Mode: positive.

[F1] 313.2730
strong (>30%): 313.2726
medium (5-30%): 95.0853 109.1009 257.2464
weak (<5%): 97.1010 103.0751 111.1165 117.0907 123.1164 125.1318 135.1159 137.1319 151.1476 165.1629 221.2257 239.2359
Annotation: Ion formula C19H37O3+; adduct and structure open. It comes off at 3786 s.
Peak formulas, by exact mass: 313.2726 = C19H37O3+ (precursor); 257.2464 = C16H33O2+; 239.2359 = C16H31O+; 221.2257 = C16H29+; 165.1629 = C12H21+; 151.1476 = C11H19+; 137.1319 = C10H17+; 135.1159 = C10H15+; 125.1318 = C9H17+; 123.1164 = C9H15+; 117.0907 = C6H13O2+; 111.1165 = C8H15+; 109.1009 = C8H13+; 103.0751 = C5H11O2+; 97.1010 = C7H13+; 95.0853 = C7H11+

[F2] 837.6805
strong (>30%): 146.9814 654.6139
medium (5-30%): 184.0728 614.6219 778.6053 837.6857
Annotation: Likely formula C47H95N2O6P ([M+Na]+, ion C47H95N2NaO6P+). It comes off at 3819 s.
Peak formulas, by exact mass: 837.6857 = C47H95N2NaO6P+ (precursor); 778.6053 = C44H86NNaO6P+; 146.9814 = C2H5NaO4P+

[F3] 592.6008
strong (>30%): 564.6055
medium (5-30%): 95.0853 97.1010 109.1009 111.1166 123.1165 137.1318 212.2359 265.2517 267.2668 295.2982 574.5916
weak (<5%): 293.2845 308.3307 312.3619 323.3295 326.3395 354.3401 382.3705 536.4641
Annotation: Ion formula C39H78NO2+; adduct and structure open. It comes off at 3849 s.
Peak formulas, by exact mass: 574.5916 = C39H76NO+; 564.6055 = C38H78NO+; 326.3395 = C21H44NO+; 323.3295 = C22H43O+; 312.3619 = C21H46N+; 308.3307 = C21H42N+; 295.2982 = C20H39O+; 293.2845 = C20H37O+; 267.2668 = C18H35O+; 265.2517 = C18H33O+; 212.2359 = C14H30N+; 137.1318 = C10H17+; 123.1165 = C9H15+; 111.1166 = C8H15+; 109.1009 = C8H13+; 97.1010 = C7H13+; 95.0853 = C7H11+

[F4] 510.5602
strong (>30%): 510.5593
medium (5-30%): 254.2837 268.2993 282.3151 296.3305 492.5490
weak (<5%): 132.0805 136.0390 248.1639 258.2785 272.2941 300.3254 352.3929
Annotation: Likely formula C34H71NO ([M+H]+, ion C34H72NO+). It comes off at 3886 s.
Peak formulas, by exact mass: 510.5593 = C34H72NO+ (precursor); 492.5490 = C34H70N+; 352.3929 = C24H50N+; 300.3254 = C19H42NO+; 296.3305 = C20H42N+; 282.3151 = C19H40N+; 272.2941 = C17H38NO+; 268.2993 = C18H38N+; 258.2785 = C16H36NO+; 254.2837 = C17H36N+

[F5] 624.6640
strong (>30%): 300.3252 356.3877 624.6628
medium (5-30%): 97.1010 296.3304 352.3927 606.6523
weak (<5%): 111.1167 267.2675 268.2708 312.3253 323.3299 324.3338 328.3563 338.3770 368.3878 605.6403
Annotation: Formula only (level 4): C41H85NO2, [M+H]+. It comes off at 3948 s.
Peak formulas, by exact mass: 624.6628 = C41H86NO2+ (precursor); 606.6523 = C41H84NO+; 368.3878 = C24H50NO+; 356.3877 = C23H50NO+; 352.3927 = C24H50N+; 338.3770 = C23H48N+; 328.3563 = C21H46NO+; 323.3299 = C22H43O+; 312.3253 = C20H42NO+; 300.3252 = C19H42NO+; 296.3304 = C20H42N+; 267.2675 = C18H35O+; 111.1167 = C8H15+; 97.1010 = C7H13+

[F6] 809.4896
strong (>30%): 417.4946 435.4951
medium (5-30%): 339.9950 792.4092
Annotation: Unassigned. It comes off at 4020 s.

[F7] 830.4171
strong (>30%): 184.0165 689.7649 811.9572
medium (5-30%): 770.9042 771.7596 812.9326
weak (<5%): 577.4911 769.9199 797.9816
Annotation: No confident match or formula. It comes off at 4027 s.

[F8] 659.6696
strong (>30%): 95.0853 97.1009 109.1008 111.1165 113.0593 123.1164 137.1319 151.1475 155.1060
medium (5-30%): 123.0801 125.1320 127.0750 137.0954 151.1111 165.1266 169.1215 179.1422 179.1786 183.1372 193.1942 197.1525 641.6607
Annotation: The ion is best explained as C45H87O2+. It comes off at 4042 s.
Peak formulas, by exact mass: 641.6607 = C45H85O+; 197.1525 = C12H21O2+; 193.1942 = C14H25+; 183.1372 = C11H19O2+; 179.1786 = C13H23+; 179.1422 = C12H19O+; 169.1215 = C10H17O2+; 165.1266 = C11H17O+; 155.1060 = C9H15O2+; 151.1475 = C11H19+; 151.1111 = C10H15O+; 137.1319 = C10H17+; 137.0954 = C9H13O+; 127.0750 = C7H11O2+; 125.1320 = C9H17+; 123.1164 = C9H15+; 123.0801 = C8H11O+; 113.0593 = C6H9O2+; 111.1165 = C8H15+; 109.1008 = C8H13+; 97.1009 = C7H13+; 95.0853 = C7H11+

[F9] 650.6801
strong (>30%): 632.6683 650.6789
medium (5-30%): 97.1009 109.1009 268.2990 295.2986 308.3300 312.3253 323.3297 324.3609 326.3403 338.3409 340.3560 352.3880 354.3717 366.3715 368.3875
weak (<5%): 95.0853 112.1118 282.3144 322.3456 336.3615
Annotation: Ion formula probably C43H88NO2+. It comes off at 4048 s.
Peak formulas, by exact mass: 650.6789 = C43H88NO2+ (precursor); 632.6683 = C43H86NO+; 368.3875 = C24H50NO+; 366.3715 = C24H48NO+; 354.3717 = C23H48NO+; 340.3560 = C22H46NO+; 338.3409 = C22H44NO+; 336.3615 = C23H46N+; 326.3403 = C21H44NO+; 324.3609 = C22H46N+; 323.3297 = C22H43O+; 322.3456 = C22H44N+; 312.3253 = C20H42NO+; 308.3300 = C21H42N+; 295.2986 = C20H39O+; 282.3144 = C19H40N+; 268.2990 = C18H38N+; 112.1118 = C7H14N+; 109.1009 = C8H13+; 97.1009 = C7H13+; 95.0853 = C7H11+

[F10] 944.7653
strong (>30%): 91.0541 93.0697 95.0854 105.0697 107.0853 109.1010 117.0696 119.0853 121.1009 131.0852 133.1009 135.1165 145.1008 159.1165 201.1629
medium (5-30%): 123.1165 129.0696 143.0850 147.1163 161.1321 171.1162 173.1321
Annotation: Likely formula C61H98O6 ([M+NH4]+, ion C61H102NO6+). It comes off at 4119 s.
Peak formulas, by exact mass: 201.1629 = C15H21+; 173.1321 = C13H17+; 171.1162 = C13H15+; 161.1321 = C12H17+; 159.1165 = C12H15+; 147.1163 = C11H15+; 145.1008 = C11H13+; 143.0850 = C11H11+; 135.1165 = C10H15+; 133.1009 = C10H13+; 131.0852 = C10H11+; 129.0696 = C10H9+; 123.1165 = C9H15+; 121.1009 = C9H13+; 119.0853 = C9H11+; 117.0696 = C9H9+; 109.1010 = C8H13+; 107.0853 = C8H11+; 105.0697 = C8H9+; 95.0854 = C7H11+; 93.0697 = C7H9+; 91.0541 = C7H7+

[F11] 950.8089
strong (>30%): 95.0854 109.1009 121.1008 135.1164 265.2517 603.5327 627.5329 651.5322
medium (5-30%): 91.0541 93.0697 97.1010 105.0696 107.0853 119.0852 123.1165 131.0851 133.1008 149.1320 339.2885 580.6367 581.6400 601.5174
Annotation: Likely formula C61H104O6 ([M+NH4]+, ion C61H108NO6+). It comes off at 4203 s.
Peak formulas, by exact mass: 651.5322 = C43H71O4+; 627.5329 = C41H71O4+; 603.5327 = C39H71O4+; 601.5174 = C39H69O4+; 580.6367 = C39H82NO+; 339.2885 = C21H39O3+; 265.2517 = C18H33O+; 149.1320 = C11H17+; 135.1164 = C10H15+; 133.1008 = C10H13+; 131.0851 = C10H11+; 123.1165 = C9H15+; 121.1008 = C9H13+; 119.0852 = C9H11+; 109.1009 = C8H13+; 107.0853 = C8H11+; 105.0696 = C8H9+; 97.1010 = C7H13+; 95.0854 = C7H11+; 93.0697 = C7H9+; 91.0541 = C7H7+

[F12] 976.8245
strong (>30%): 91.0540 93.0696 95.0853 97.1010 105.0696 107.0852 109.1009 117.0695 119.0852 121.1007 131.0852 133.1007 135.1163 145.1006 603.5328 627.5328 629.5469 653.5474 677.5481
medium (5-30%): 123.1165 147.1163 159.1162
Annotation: Ion formula probably C63H110NO6+. It comes off at 4221 s.
Peak formulas, by exact mass: 677.5481 = C45H73O4+; 653.5474 = C43H73O4+; 629.5469 = C41H73O4+; 627.5328 = C41H71O4+; 603.5328 = C39H71O4+; 159.1162 = C12H15+; 147.1163 = C11H15+; 145.1006 = C11H13+; 135.1163 = C10H15+; 133.1007 = C10H13+; 131.0852 = C10H11+; 123.1165 = C9H15+; 121.1007 = C9H13+; 119.0852 = C9H11+; 117.0695 = C9H9+; 109.1009 = C8H13+; 107.0852 = C8H11+; 105.0696 = C8H9+; 97.1010 = C7H13+; 95.0853 = C7H11+; 93.0696 = C7H9+; 91.0540 = C7H7+

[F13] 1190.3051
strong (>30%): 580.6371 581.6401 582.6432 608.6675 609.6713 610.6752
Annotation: No annotation. It comes off at 4257 s.

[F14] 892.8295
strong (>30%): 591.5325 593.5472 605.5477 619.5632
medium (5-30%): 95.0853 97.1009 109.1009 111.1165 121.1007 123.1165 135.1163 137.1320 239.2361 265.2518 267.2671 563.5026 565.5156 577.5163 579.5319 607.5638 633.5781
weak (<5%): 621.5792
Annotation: [M+NH4]+ of TG 53:1, C56H106O6 (rule-based lipid annotation). Only the total of carbons and double bonds is known. It comes off at 4317 s.
Peak formulas, by exact mass: 633.5781 = C41H77O4+; 621.5792 = C40H77O4+; 619.5632 = C40H75O4+; 607.5638 = C39H75O4+; 605.5477 = C39H73O4+; 593.5472 = C38H73O4+; 591.5325 = C38H71O4+; 579.5319 = C37H71O4+; 577.5163 = C37H69O4+; 565.5156 = C36H69O4+; 563.5026 = C36H67O4+; 267.2671 = C18H35O+; 265.2518 = C18H33O+; 239.2361 = C16H31O+; 137.1320 = C10H17+; 135.1163 = C10H15+; 123.1165 = C9H15+; 121.1007 = C9H13+; 111.1165 = C8H15+; 109.1009 = C8H13+; 97.1009 = C7H13+; 95.0853 = C7H11+

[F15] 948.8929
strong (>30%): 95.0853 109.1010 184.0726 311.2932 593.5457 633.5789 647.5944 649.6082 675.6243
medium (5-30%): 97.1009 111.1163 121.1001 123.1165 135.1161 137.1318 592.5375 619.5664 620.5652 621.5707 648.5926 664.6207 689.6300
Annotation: The ion is best explained as C60H118NO6+. It comes off at 4353 s.
Peak formulas, by exact mass: 689.6300 = C44H83NO4+•; 675.6243 = C44H83O4+; 664.6207 = C42H82NO4+; 649.6082 = C42H81O4+; 648.5926 = C41H78NO4+; 647.5944 = C42H79O4+; 633.5789 = C41H77O4+; 619.5664 = C40H75O4+; 593.5457 = C38H73O4+; 311.2932 = C20H39O2+; 184.0726 = C9H12O4+•; 137.1318 = C10H17+; 135.1161 = C10H15+; 123.1165 = C9H15+; 121.1001 = C9H13+; 111.1163 = C8H15+; 109.1010 = C8H13+; 97.1009 = C7H13+; 95.0853 = C7H11+

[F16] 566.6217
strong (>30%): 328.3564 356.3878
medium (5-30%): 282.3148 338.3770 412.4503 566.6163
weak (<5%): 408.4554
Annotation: Ion formula C38H80NO+; adduct and structure open. It comes off at 4369 s.
Peak formulas, by exact mass: 566.6163 = C38H80NO+ (precursor); 412.4503 = C27H58NO+; 408.4554 = C28H58N+; 356.3878 = C23H50NO+; 338.3770 = C23H48N+; 328.3564 = C21H46NO+; 282.3148 = C19H40N+
Possible structures for C38H79NO [M+H]+ (probability): N-ethyl-N-octadecyloctadecan-1-amine oxide, CCCCCCCCCCCCCCCCCC[N+]([O-])(CC)CCCCCCCCCCCCCCCCCC, p=7%; N-ethoxy-N-octadecyloctadecan-1-amine, CCCCCCCCCCCCCCCCCCN(CCCCCCCCCCCCCCCCCC)OCC, p=5%; none of these, p=88%

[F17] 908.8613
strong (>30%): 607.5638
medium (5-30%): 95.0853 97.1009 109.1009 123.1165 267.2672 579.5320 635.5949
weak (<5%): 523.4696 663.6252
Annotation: Level 3: TG 54:0 | C57H110O6 | [M+NH4]+. Sum composition; the individual chains are not resolved. It comes off at 4372 s.
Peak formulas, by exact mass: 663.6252 = C43H83O4+; 635.5949 = C41H79O4+; 607.5638 = C39H75O4+; 579.5320 = C37H71O4+; 523.4696 = C33H63O4+; 267.2672 = C18H35O+; 123.1165 = C9H15+; 109.1009 = C8H13+; 97.1009 = C7H13+; 95.0853 = C7H11+

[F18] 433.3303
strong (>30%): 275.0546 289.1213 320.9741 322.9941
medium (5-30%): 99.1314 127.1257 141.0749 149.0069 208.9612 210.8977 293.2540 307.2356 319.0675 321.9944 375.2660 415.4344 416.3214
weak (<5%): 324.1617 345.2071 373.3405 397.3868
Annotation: Not annotated. It comes off at 4705 s.

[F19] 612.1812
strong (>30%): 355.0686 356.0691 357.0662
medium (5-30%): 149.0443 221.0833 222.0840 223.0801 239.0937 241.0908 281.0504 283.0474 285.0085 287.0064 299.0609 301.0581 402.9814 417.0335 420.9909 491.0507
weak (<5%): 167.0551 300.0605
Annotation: Unknown. It comes off at 4866 s.

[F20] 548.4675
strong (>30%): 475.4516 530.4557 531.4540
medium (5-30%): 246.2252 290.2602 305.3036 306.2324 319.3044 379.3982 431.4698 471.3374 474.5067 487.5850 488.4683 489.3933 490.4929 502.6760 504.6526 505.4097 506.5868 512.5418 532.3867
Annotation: Ion formula C34H62NO4+; adduct and structure open. It comes off at 4918 s.
Peak formulas, by exact mass: 530.4557 = C34H60NO3+; 489.3933 = C31H53O4+; 475.4516 = C32H59O2+

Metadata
Species: Homo sapiens
MS platform: LTQ Orbitrap Velos
Sample metadata: material: primary lung fibroblasts; treatment: icMERS-CoV infection; method: lipidomics LC-MS/MS, HSST3 column, positive mode; time: 12 h
Dataset: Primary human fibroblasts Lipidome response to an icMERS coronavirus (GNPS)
